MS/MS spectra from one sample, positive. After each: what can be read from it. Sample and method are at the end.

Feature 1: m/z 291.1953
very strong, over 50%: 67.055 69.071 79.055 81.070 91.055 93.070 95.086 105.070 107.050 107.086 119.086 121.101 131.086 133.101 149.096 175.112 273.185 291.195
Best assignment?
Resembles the [M+H-H2O]+ spectrum of FA 18:4;O (m/z 275.2006); the precursor differs by +O. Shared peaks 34, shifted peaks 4. Ion formula C18H27O3+. Reads as an extra oxygen (hydroxylated or oxidized form). The formula is firmer than the structure. RT 7.8 min.
Annotated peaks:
- m/z 291.195 precursor
- m/z 273.185 C18H25O2+ (H2O lost)
- m/z 175.112 C12H15O+
- m/z 149.096 C10H13O+
- m/z 133.101 C10H13+
- m/z 131.086 C10H11+
- m/z 121.101 C9H13+
- m/z 119.086 C9H11+
- m/z 107.086 C8H11+
- m/z 107.050 C7H7O+
- m/z 105.070 C8H9+
- m/z 95.086 C7H11+
- m/z 93.070 C7H9+
- m/z 91.055 C7H7+
- m/z 81.070 C6H9+
- m/z 79.055 C6H7+
- m/z 69.071 C5H9+
- m/z 67.055 C5H7+

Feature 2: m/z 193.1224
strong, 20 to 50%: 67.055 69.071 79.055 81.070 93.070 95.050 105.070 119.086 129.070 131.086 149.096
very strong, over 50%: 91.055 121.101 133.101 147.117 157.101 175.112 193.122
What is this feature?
Composition C12H17O2+; not identified further. Estimated probability 1.00. RT 7.8 min.
Annotated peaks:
- m/z 193.122 precursor
- m/z 175.112 C12H15O+ (H2O lost)
- m/z 157.101 C12H13+ (2 H2O lost)
- m/z 149.096 C10H13O+ (C2H4O lost)
- m/z 147.117 C11H15+ (CH2O2 lost)
- m/z 133.101 C10H13+ (C2H4O2 lost)
- m/z 131.086 C10H11+ (C2H6O2 lost)
- m/z 129.070 C10H9+ (C2H8O2 lost)
- m/z 121.101 C9H13+ (C3H4O2 lost)
- m/z 119.086 C9H11+ (C3H6O2 lost)
- m/z 105.070 C8H9+ (C4H8O2 lost)
- m/z 95.050 C6H7O+ (C6H10O lost)
- m/z 93.070 C7H9+
- m/z 91.055 C7H7+
- m/z 81.070 C6H9+
- m/z 79.055 C6H7+
- m/z 69.071 C5H9+
- m/z 67.055 C5H7+

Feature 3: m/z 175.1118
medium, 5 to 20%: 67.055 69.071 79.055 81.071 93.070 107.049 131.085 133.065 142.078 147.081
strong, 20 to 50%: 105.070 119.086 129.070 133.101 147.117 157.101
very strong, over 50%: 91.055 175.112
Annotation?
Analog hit: 3-(2-methylpropyl)-3a,4,5,6-tetrahydro-2-benzofuran-1(3h)-one | CC(C)CC1OC(=O)C2=CCCCC21 | [M+H-H2O]+ | delta -2.0157 | -H2. 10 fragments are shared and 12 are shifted. Ion formula C12H15O+. The formula is firmer than the structure. May be an in-source fragment of scan 1. RT 7.8 min.
Annotated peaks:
- m/z 175.112 precursor
- m/z 157.101 C12H13+ (H2O lost)
- m/z 147.117 C11H15+ (CO lost)
- m/z 147.081 C10H11O+ (C2H4 lost)
- m/z 142.078 C11H10+•
- m/z 133.101 C10H13+ (C2H2O lost)
- m/z 133.065 C9H9O+ (C3H6 lost)
- m/z 131.085 C10H11+ (C2H4O lost)
- m/z 129.070 C10H9+ (C2H6O lost)
- m/z 119.086 C9H11+ (C3H4O lost)
- m/z 107.049 C7H7O+ (C5H8 lost)
- m/z 105.070 C8H9+ (C4H6O lost)
- m/z 93.070 C7H9+ (C5H6O lost)
- m/z 91.055 C7H7+ (C5H8O lost)
- m/z 81.071 C6H9+ (C6H6O lost)
- m/z 79.055 C6H7+ (C6H8O lost)
- m/z 69.071 C5H9+
- m/z 67.055 C5H7+

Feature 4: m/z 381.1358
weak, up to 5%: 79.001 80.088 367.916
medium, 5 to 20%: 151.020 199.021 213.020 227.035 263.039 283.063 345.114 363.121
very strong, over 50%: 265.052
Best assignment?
Unassigned. RT 7.8 min.

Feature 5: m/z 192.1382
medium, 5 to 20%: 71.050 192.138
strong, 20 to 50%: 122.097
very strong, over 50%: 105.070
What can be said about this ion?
C12H18NO+; most likely C12H17NO as [M+H]+. No structure assigned. Estimated probability 0.97. RT 7.9 min.
Possible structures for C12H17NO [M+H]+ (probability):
- N-Phenethylisobutyramide, CC(C)C(=O)NCCc1ccccc1, p=0.30
- C4 0 N-Acyl 2-phenylethylamine, CCCC(=O)NCCc1ccccc1, p=0.17
- something else, p=0.53
Annotated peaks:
- m/z 192.138 precursor
- m/z 122.097 C8H12N+ (C4H6O lost)
- m/z 105.070 C8H9+ (C4H9NO lost)
- m/z 71.050 C4H7O+

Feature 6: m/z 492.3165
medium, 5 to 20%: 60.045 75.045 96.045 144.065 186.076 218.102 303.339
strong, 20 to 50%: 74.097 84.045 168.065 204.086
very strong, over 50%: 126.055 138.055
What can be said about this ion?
Composition C24H46NO9+; not identified further. Another ion of the same compound would help confirm this. Estimated probability 0.92. RT 7.9 min.
Annotated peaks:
- m/z 218.102 C9H16NO5+
- m/z 204.086 C8H14NO5+
- m/z 186.076 C8H12NO4+
- m/z 168.065 C8H10NO3+
- m/z 144.065 C6H10NO3+
- m/z 138.055 C7H8NO2+
- m/z 126.055 C6H8NO2+
- m/z 96.045 C5H6NO+
- m/z 84.045 C4H6NO+
- m/z 75.045 C3H7O2+
- m/z 74.097 C4H12N+
- m/z 60.045 C2H6NO+

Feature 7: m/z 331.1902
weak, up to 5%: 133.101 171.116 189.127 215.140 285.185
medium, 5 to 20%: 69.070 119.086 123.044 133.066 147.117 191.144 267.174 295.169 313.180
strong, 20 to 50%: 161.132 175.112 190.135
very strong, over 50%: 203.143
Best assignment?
C20H27O4+; most likely C20H26O4 as [M+H]+. No structure assigned. Estimated probability 0.71. RT 7.9 min.
Annotated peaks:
- m/z 313.180 C20H25O3+ (H2O lost)
- m/z 295.169 C20H23O2+ (2 H2O lost)
- m/z 267.174 C19H23O+ (CH2O2 + H2O lost)
- m/z 203.143 C14H19O+
- m/z 191.144 C13H19O+
- m/z 190.135 C13H18O+•
- m/z 189.127 C13H17O+
- m/z 175.112 C12H15O+
- m/z 161.132 C12H17+
- m/z 147.117 C11H15+
- m/z 133.066 C9H9O+
- m/z 123.044 C7H7O2+
- m/z 119.086 C9H11+
- m/z 69.070 C5H9+

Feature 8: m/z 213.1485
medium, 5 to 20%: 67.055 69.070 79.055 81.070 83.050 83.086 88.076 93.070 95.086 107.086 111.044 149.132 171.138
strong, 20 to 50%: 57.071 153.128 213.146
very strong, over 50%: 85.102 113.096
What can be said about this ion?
Composition C12H21O3+; not identified further. Estimated probability 0.99. RT 8.0 min.
Annotated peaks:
- m/z 171.138 C10H19O2+ (C2H2O lost)
- m/z 153.128 C10H17O+ (C2H4O2 lost)
- m/z 149.132 C11H17+ (CH2O2 + H2O lost)
- m/z 113.096 C7H13O+
- m/z 111.044 C6H7O2+
- m/z 107.086 C8H11+
- m/z 95.086 C7H11+
- m/z 93.070 C7H9+
- m/z 85.102 C6H13+
- m/z 83.086 C6H11+
- m/z 83.050 C5H7O+
- m/z 81.070 C6H9+
- m/z 79.055 C6H7+
- m/z 69.070 C5H9+
- m/z 67.055 C5H7+
- m/z 57.071 C4H9+

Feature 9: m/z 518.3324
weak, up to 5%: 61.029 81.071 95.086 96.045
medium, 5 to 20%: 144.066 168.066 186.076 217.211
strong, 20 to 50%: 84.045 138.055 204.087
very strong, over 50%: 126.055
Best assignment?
Composition C26H48NO9+; not identified further. Likely class: Organooxygen compounds. Estimated probability 0.98. RT 8.0 min.
Annotated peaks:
- m/z 204.087 C8H14NO5+
- m/z 186.076 C8H12NO4+
- m/z 168.066 C8H10NO3+
- m/z 144.066 C6H10NO3+
- m/z 138.055 C7H8NO2+
- m/z 126.055 C6H8NO2+
- m/z 84.045 C4H6NO+

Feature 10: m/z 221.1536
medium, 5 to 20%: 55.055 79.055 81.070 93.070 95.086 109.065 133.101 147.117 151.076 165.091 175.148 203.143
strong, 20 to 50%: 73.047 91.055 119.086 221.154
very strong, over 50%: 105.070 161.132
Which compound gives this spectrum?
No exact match. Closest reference: Dihydrojasmonic Acid, CCCCCC1C(=O)CCC1CC(=O)O ([M+H-H2O]+ 195.1380), shifted by +26.0157 (+C2H2). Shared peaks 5, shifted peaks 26. That gives C14H21O2+. Likely change: C2H2 more (two carbons and a double bond). Treat the relationship as a lead only. RT 8.0 min.
Annotated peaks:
- m/z 221.154 precursor
- m/z 203.143 C14H19O+ (H2O lost)
- m/z 175.148 C13H19+ (CH2O2 lost)
- m/z 165.091 C10H13O2+ (C4H8 lost)
- m/z 161.132 C12H17+ (C2H4O2 lost)
- m/z 151.076 C9H11O2+ (C5H10 lost)
- m/z 147.117 C11H15+ (C3H6O2 lost)
- m/z 133.101 C10H13+ (C4H8O2 lost)
- m/z 119.086 C9H11+
- m/z 109.065 C7H9O+
- m/z 105.070 C8H9+
- m/z 95.086 C7H11+
- m/z 93.070 C7H9+
- m/z 91.055 C7H7+
- m/z 81.070 C6H9+
- m/z 79.055 C6H7+
- m/z 55.055 C4H7+

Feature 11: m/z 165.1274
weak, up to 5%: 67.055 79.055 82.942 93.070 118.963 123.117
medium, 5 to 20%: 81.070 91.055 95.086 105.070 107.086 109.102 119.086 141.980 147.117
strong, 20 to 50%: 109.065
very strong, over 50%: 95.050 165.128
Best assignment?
Composition C11H17O+; not identified further. Estimated probability 1.00. RT 8.0 min.
Annotated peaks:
- m/z 165.128 precursor
- m/z 147.117 C11H15+ (H2O lost)
- m/z 123.117 C9H15+ (C2H2O lost)
- m/z 119.086 C9H11+ (C2H6O lost)
- m/z 109.102 C8H13+ (C3H4O lost)
- m/z 109.065 C7H9O+ (C4H8 lost)
- m/z 107.086 C8H11+ (C3H6O lost)
- m/z 105.070 C8H9+ (C3H8O lost)
- m/z 95.086 C7H11+ (C4H6O lost)
- m/z 95.050 C6H7O+ (C5H10 lost)
- m/z 93.070 C7H9+ (C4H8O lost)
- m/z 91.055 C7H7+ (C4H10O lost)
- m/z 81.070 C6H9+ (C5H8O lost)
- m/z 79.055 C6H7+ (C5H10O lost)
- m/z 67.055 C5H7+ (C6H10O lost)

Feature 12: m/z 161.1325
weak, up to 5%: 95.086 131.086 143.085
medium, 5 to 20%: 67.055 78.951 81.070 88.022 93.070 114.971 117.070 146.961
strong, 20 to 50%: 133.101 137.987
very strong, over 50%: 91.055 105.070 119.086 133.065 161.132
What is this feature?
Composition C12H17+; not identified further. Estimated probability 1.00. RT 8.1 min.
Possible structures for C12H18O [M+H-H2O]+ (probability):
- 1-ethenyl-2-methyl-5-prop-1-en-2-ylcyclohex-2-en-1-ol, C=CC1(O)CC(C(=C)C)CC=C1C, p=0.04
- CC1(C)C2CC=C(C3(O)CC3)C1C2, p=0.04
- 3-(6,6-dimethyl-2-bicyclo[3.1.1]hept-2-enyl)prop-2-en-1-ol, CC1(C)C2CC=C(C=CCO)C1C2, p=0.04
- 4,7-dimethyl-2,3,4,4a,5,6-hexahydronaphthalen-2-ol, CC1=CC2=CC(O)CC(C)C2CC1, p=0.03
- something else, p=0.85
Annotated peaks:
- m/z 161.132 precursor
- m/z 133.101 C10H13+ (C2H4 lost)
- m/z 131.086 C10H11+ (C2H6 lost)
- m/z 119.086 C9H11+ (C3H6 lost)
- m/z 117.070 C9H9+ (C3H8 lost)
- m/z 105.070 C8H9+ (C4H8 lost)
- m/z 95.086 C7H11+ (C5H6 lost)
- m/z 93.070 C7H9+ (C5H8 lost)
- m/z 91.055 C7H7+ (C5H10 lost)
- m/z 81.070 C6H9+ (C6H8 lost)
- m/z 67.055 C5H7+ (C7H10 lost)

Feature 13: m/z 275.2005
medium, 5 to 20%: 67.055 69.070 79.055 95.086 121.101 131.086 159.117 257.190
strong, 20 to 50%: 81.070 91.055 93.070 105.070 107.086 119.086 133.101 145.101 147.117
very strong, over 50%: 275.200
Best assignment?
Composition C18H27O2+; not identified further. Likely class: Fatty Acyls. Estimated probability 1.00. RT 8.1 min.
Annotated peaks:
- m/z 275.200 precursor
- m/z 257.190 C18H25O+ (H2O lost)
- m/z 159.117 C12H15+
- m/z 147.117 C11H15+
- m/z 145.101 C11H13+
- m/z 133.101 C10H13+
- m/z 131.086 C10H11+
- m/z 121.101 C9H13+
- m/z 119.086 C9H11+
- m/z 107.086 C8H11+
- m/z 105.070 C8H9+
- m/z 95.086 C7H11+
- m/z 93.070 C7H9+
- m/z 91.055 C7H7+
- m/z 81.070 C6H9+
- m/z 79.055 C6H7+
- m/z 69.070 C5H9+
- m/z 67.055 C5H7+

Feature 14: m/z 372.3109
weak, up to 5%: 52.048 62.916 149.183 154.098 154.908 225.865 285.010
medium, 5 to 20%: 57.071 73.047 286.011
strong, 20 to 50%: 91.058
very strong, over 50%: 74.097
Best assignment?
Composition C21H42NO4+; not identified further. Estimated probability 0.99. RT 8.1 min.
Annotated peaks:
- m/z 74.097 C4H12N+
- m/z 57.071 C4H9+

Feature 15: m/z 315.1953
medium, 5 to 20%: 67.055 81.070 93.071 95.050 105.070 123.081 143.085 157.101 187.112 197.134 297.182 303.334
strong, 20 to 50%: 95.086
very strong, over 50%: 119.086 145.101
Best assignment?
Composition C20H27O3+; not identified further. Estimated probability 1.00. RT 8.1 min.
Annotated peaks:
- m/z 197.134 C15H17+
- m/z 187.112 C13H15O+
- m/z 157.101 C12H13+
- m/z 145.101 C11H13+
- m/z 143.085 C11H11+
- m/z 123.081 C8H11O+
- m/z 119.086 C9H11+
- m/z 105.070 C8H9+
- m/z 95.086 C7H11+
- m/z 95.050 C6H7O+
- m/z 93.071 C7H9+
- m/z 81.070 C6H9+
- m/z 67.055 C5H7+

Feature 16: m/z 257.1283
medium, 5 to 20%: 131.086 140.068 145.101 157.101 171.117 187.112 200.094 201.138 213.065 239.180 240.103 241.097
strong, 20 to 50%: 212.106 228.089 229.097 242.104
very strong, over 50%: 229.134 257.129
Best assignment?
Composition C15H17N2O2+; not identified further. Estimated probability 1.00. RT 8.3 min.
Annotated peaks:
- m/z 257.129 precursor
- m/z 241.097 C14H13N2O2+ (CH4 lost)
- m/z 240.103 C15H14NO2+ (NH3 lost)
- m/z 229.134 C14H17N2O+ (CO lost)
- m/z 229.097 C13H13N2O2+ (C2H4 lost)
- m/z 201.138 C13H17N2+ (C2O2 lost)
- m/z 187.112 C13H15O+ (C2H2N2O lost)
- m/z 171.117 C13H15+ (C2H2N2O2 lost)
- m/z 157.101 C12H13+
- m/z 145.101 C11H13+
- m/z 131.086 C10H11+

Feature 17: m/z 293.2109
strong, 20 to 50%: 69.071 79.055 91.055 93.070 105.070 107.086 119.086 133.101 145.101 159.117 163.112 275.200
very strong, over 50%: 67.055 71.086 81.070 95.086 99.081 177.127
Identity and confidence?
Composition C18H29O3+; not identified further. Estimated probability 1.00. RT 8.3 min.
Annotated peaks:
- m/z 177.127 C12H17O+
- m/z 163.112 C11H15O+
- m/z 159.117 C12H15+
- m/z 145.101 C11H13+
- m/z 133.101 C10H13+
- m/z 119.086 C9H11+
- m/z 107.086 C8H11+
- m/z 105.070 C8H9+
- m/z 99.081 C6H11O+
- m/z 95.086 C7H11+
- m/z 93.070 C7H9+
- m/z 91.055 C7H7+
- m/z 81.070 C6H9+
- m/z 79.055 C6H7+
- m/z 71.086 C5H11+
- m/z 69.071 C5H9+
- m/z 67.055 C5H7+

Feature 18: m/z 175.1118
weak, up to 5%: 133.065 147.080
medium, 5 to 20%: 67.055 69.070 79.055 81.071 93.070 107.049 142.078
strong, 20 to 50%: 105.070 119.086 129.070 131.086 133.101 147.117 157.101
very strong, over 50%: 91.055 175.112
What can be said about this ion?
Composition C12H15O+; not identified further. Estimated probability 1.00. RT 8.3 min.
Annotated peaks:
- m/z 175.112 precursor
- m/z 157.101 C12H13+ (H2O lost)
- m/z 147.117 C11H15+ (CO lost)
- m/z 147.080 C10H11O+ (C2H4 lost)
- m/z 142.078 C11H10+•
- m/z 133.101 C10H13+ (C2H2O lost)
- m/z 133.065 C9H9O+ (C3H6 lost)
- m/z 131.086 C10H11+ (C2H4O lost)
- m/z 129.070 C10H9+ (C2H6O lost)
- m/z 119.086 C9H11+ (C3H4O lost)
- m/z 107.049 C7H7O+ (C5H8 lost)
- m/z 105.070 C8H9+ (C4H6O lost)
- m/z 93.070 C7H9+ (C5H6O lost)
- m/z 91.055 C7H7+ (C5H8O lost)
- m/z 81.071 C6H9+ (C6H6O lost)
- m/z 79.055 C6H7+ (C6H8O lost)
- m/z 69.070 C5H9+
- m/z 67.055 C5H7+

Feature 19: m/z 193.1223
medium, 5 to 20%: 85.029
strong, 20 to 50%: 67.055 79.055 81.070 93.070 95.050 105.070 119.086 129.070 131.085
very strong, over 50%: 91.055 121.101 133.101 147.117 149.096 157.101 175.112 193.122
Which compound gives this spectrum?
Composition C12H17O2+; not identified further. Estimated probability 1.00. RT 8.4 min.
Annotated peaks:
- m/z 193.122 precursor
- m/z 175.112 C12H15O+ (H2O lost)
- m/z 157.101 C12H13+ (2 H2O lost)
- m/z 149.096 C10H13O+ (C2H4O lost)
- m/z 147.117 C11H15+ (CH2O2 lost)
- m/z 133.101 C10H13+ (C2H4O2 lost)
- m/z 131.085 C10H11+ (C2H6O2 lost)
- m/z 129.070 C10H9+ (C2H8O2 lost)
- m/z 121.101 C9H13+ (C3H4O2 lost)
- m/z 119.086 C9H11+ (C3H6O2 lost)
- m/z 105.070 C8H9+ (C4H8O2 lost)
- m/z 95.050 C6H7O+ (C6H10O lost)
- m/z 93.070 C7H9+
- m/z 91.055 C7H7+
- m/z 85.029 C4H5O2+
- m/z 81.070 C6H9+
- m/z 79.055 C6H7+
- m/z 67.055 C5H7+

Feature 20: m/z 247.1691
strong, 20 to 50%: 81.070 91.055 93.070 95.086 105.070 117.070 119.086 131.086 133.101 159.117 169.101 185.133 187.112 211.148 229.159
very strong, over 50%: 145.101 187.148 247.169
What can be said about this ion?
Composition C16H23O2+; not identified further. Estimated probability 1.00. RT 8.4 min.
Annotated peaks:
- m/z 247.169 precursor
- m/z 229.159 C16H21O+ (H2O lost)
- m/z 211.148 C16H19+ (2 H2O lost)
- m/z 187.148 C14H19+ (C2H4O2 lost)
- m/z 187.112 C13H15O+ (C3H8O lost)
- m/z 185.133 C14H17+ (C2H6O2 lost)
- m/z 169.101 C13H13+ (C3H10O2 lost)
- m/z 159.117 C12H15+ (C4H8O2 lost)
- m/z 145.101 C11H13+
- m/z 133.101 C10H13+
- m/z 131.086 C10H11+
- m/z 119.086 C9H11+
- m/z 117.070 C9H9+
- m/z 105.070 C8H9+
- m/z 95.086 C7H11+
- m/z 93.070 C7H9+
- m/z 91.055 C7H7+
- m/z 81.070 C6H9+

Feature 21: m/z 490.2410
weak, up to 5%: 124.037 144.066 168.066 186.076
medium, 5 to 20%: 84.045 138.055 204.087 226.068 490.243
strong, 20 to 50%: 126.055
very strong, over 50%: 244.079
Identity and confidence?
C24H37NNaO8+; most likely C24H37NO8 as [M+Na]+. No structure assigned. Estimated probability 0.94. RT 8.4 min.
Annotated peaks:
- m/z 490.243 precursor
- m/z 244.079 C8H15NNaO6+
- m/z 226.068 C8H13NNaO5+
- m/z 204.087 C8H14NO5+
- m/z 168.066 C8H10NO3+
- m/z 144.066 C6H10NO3+
- m/z 138.055 C7H8NO2+
- m/z 126.055 C6H8NO2+
- m/z 84.045 C4H6NO+

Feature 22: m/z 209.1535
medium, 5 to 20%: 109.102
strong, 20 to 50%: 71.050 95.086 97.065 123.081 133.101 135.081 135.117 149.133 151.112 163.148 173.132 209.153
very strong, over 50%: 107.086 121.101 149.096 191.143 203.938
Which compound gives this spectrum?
Composition C13H21O2+; not identified further. Estimated probability 1.00. RT 8.4 min.
Possible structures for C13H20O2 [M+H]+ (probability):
- CC(=O)C=CC12OC1(C)CCCC2(C)C, p=0.19
- Theaspirone, CC1=CC(=O)CC(C)(C)C12CCC(C)O2, p=0.03
- something else, p=0.78
Annotated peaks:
- m/z 209.153 precursor
- m/z 191.143 C13H19O+ (H2O lost)
- m/z 173.132 C13H17+ (2 H2O lost)
- m/z 163.148 C12H19+ (CH2O2 lost)
- m/z 151.112 C10H15O+ (C3H6O lost)
- m/z 149.133 C11H17+ (C2H4O2 lost)
- m/z 149.096 C10H13O+ (C3H8O lost)
- m/z 135.117 C10H15+ (C3H6O2 lost)
- m/z 135.081 C9H11O+ (C4H10O lost)
- m/z 133.101 C10H13+ (C3H8O2 lost)
- m/z 123.081 C8H11O+ (C5H10O lost)
- m/z 121.101 C9H13+ (C4H8O2 lost)
- m/z 109.102 C8H13+
- m/z 107.086 C8H11+
- m/z 97.065 C6H9O+
- m/z 95.086 C7H11+
- m/z 71.050 C4H7O+

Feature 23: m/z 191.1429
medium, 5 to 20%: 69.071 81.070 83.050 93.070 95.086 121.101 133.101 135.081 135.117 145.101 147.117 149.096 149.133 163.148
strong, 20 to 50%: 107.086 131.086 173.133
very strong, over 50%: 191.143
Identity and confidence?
Composition C13H19O+; not identified further. Estimated probability 1.00. RT 8.4 min.
Annotated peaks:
- m/z 191.143 precursor
- m/z 173.133 C13H17+ (H2O lost)
- m/z 163.148 C12H19+ (CO lost)
- m/z 149.133 C11H17+ (C2H2O lost)
- m/z 149.096 C10H13O+ (C3H6 lost)
- m/z 147.117 C11H15+ (C2H4O lost)
- m/z 145.101 C11H13+ (C2H6O lost)
- m/z 135.117 C10H15+ (C3H4O lost)
- m/z 135.081 C9H11O+ (C4H8 lost)
- m/z 133.101 C10H13+ (C3H6O lost)
- m/z 131.086 C10H11+ (C3H8O lost)
- m/z 121.101 C9H13+ (C4H6O lost)
- m/z 107.086 C8H11+ (C5H8O lost)
- m/z 95.086 C7H11+ (C6H8O lost)
- m/z 93.070 C7H9+ (C6H10O lost)
- m/z 83.050 C5H7O+
- m/z 81.070 C6H9+
- m/z 69.071 C5H9+

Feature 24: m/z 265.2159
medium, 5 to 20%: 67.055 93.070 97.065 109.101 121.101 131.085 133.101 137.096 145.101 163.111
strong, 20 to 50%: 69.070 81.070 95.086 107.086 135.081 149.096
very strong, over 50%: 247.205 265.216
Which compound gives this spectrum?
Composition C17H29O2+; not identified further. Estimated probability 1.00. RT 8.5 min.
Annotated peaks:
- m/z 265.216 precursor
- m/z 247.205 C17H27O+ (H2O lost)
- m/z 163.111 C11H15O+
- m/z 149.096 C10H13O+
- m/z 145.101 C11H13+
- m/z 137.096 C9H13O+
- m/z 135.081 C9H11O+
- m/z 133.101 C10H13+
- m/z 131.085 C10H11+
- m/z 121.101 C9H13+
- m/z 109.101 C8H13+
- m/z 107.086 C8H11+
- m/z 97.065 C6H9O+
- m/z 95.086 C7H11+
- m/z 93.070 C7H9+
- m/z 81.070 C6H9+
- m/z 69.070 C5H9+
- m/z 67.055 C5H7+

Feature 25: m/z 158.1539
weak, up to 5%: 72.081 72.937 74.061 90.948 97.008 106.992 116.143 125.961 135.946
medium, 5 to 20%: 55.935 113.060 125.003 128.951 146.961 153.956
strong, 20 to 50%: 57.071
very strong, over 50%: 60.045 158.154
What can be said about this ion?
C9H20NO+; most likely C9H19NO as [M+H]+. No structure assigned. Estimated probability 0.92. RT 8.5 min.
Annotated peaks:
- m/z 158.154 precursor
- m/z 72.081 C4H10N+ (C5H10O lost)
- m/z 60.045 C2H6NO+ (C7H14 lost)
- m/z 57.071 C4H9+

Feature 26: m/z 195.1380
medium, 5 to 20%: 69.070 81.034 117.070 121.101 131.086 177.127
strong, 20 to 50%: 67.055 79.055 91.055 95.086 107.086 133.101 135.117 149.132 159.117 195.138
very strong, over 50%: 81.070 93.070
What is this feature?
Composition C12H19O2+; not identified further. Estimated probability 1.00. RT 8.6 min.
Annotated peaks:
- m/z 195.138 precursor
- m/z 177.127 C12H17O+ (H2O lost)
- m/z 159.117 C12H15+ (2 H2O lost)
- m/z 149.132 C11H17+ (CH2O2 lost)
- m/z 135.117 C10H15+ (C2H4O2 lost)
- m/z 133.101 C10H13+ (C2H6O2 lost)
- m/z 131.086 C10H11+ (C2H8O2 lost)
- m/z 121.101 C9H13+ (C3H6O2 lost)
- m/z 117.070 C9H9+ (C3H10O2 lost)
- m/z 107.086 C8H11+ (C4H8O2 lost)
- m/z 95.086 C7H11+
- m/z 93.070 C7H9+
- m/z 91.055 C7H7+
- m/z 81.070 C6H9+
- m/z 81.034 C5H5O+
- m/z 79.055 C6H7+
- m/z 69.070 C5H9+
- m/z 67.055 C5H7+

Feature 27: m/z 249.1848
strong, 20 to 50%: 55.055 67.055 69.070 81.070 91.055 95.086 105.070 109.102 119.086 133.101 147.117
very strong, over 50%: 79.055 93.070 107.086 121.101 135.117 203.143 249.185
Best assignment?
Composition C16H25O2+; not identified further. Estimated probability 1.00. RT 8.6 min.
Annotated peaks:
- m/z 249.185 precursor
- m/z 203.143 C14H19O+ (C2H6O lost)
- m/z 147.117 C11H15+
- m/z 135.117 C10H15+
- m/z 133.101 C10H13+
- m/z 121.101 C9H13+
- m/z 119.086 C9H11+
- m/z 109.102 C8H13+
- m/z 107.086 C8H11+
- m/z 105.070 C8H9+
- m/z 95.086 C7H11+
- m/z 93.070 C7H9+
- m/z 91.055 C7H7+
- m/z 81.070 C6H9+
- m/z 79.055 C6H7+
- m/z 69.070 C5H9+
- m/z 67.055 C5H7+
- m/z 55.055 C4H7+

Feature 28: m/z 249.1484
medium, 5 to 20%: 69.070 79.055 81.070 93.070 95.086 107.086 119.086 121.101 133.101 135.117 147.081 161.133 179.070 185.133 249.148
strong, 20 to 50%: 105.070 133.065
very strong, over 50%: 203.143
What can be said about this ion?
C15H21O3+; most likely C15H20O3 as [M+H]+. No structure assigned. Likely class: Prenol lipids. Estimated probability 0.94. RT 8.6 min.
Annotated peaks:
- m/z 249.148 precursor
- m/z 203.143 C14H19O+ (CH2O2 lost)
- m/z 185.133 C14H17+ (CH2O2 + H2O lost)
- m/z 179.070 C10H11O3+ (C5H10 lost)
- m/z 161.133 C12H17+ (C3H4O3 lost)
- m/z 147.081 C10H11O+
- m/z 135.117 C10H15+
- m/z 133.101 C10H13+
- m/z 133.065 C9H9O+
- m/z 121.101 C9H13+
- m/z 119.086 C9H11+
- m/z 107.086 C8H11+
- m/z 105.070 C8H9+
- m/z 95.086 C7H11+
- m/z 93.070 C7H9+
- m/z 81.070 C6H9+
- m/z 79.055 C6H7+
- m/z 69.070 C5H9+

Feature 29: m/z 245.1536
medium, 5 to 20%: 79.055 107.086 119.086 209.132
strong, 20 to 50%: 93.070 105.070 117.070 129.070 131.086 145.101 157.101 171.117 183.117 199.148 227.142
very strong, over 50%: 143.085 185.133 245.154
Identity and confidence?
Composition C16H21O2+; not identified further. Estimated probability 1.00. RT 8.7 min.
Annotated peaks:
- m/z 245.154 precursor
- m/z 209.132 C16H17+ (2 H2O lost)
- m/z 199.148 C15H19+ (CH2O2 lost)
- m/z 185.133 C14H17+ (C2H4O2 lost)
- m/z 183.117 C14H15+ (C2H6O2 lost)
- m/z 171.117 C13H15+ (C3H6O2 lost)
- m/z 157.101 C12H13+ (C4H8O2 lost)
- m/z 145.101 C11H13+
- m/z 143.085 C11H11+
- m/z 131.086 C10H11+
- m/z 129.070 C10H9+
- m/z 119.086 C9H11+
- m/z 117.070 C9H9+
- m/z 107.086 C8H11+
- m/z 105.070 C8H9+
- m/z 93.070 C7H9+
- m/z 79.055 C6H7+

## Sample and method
Organism or sample type: Calothrix sp. PCC 6303
Instrument: Q Exactive HF
Study design: Twenty cyanobacterial strains were grown in shaking flasks to build reference metabolomes for microbeMASST. Supernatants were extracted by solid phase extraction and cell pellets with 80% methanol, so each strain is measured in two extract types.
Material: culture supernatant
Setting: shaking flask culture
Extract: solid phase extraction
Study: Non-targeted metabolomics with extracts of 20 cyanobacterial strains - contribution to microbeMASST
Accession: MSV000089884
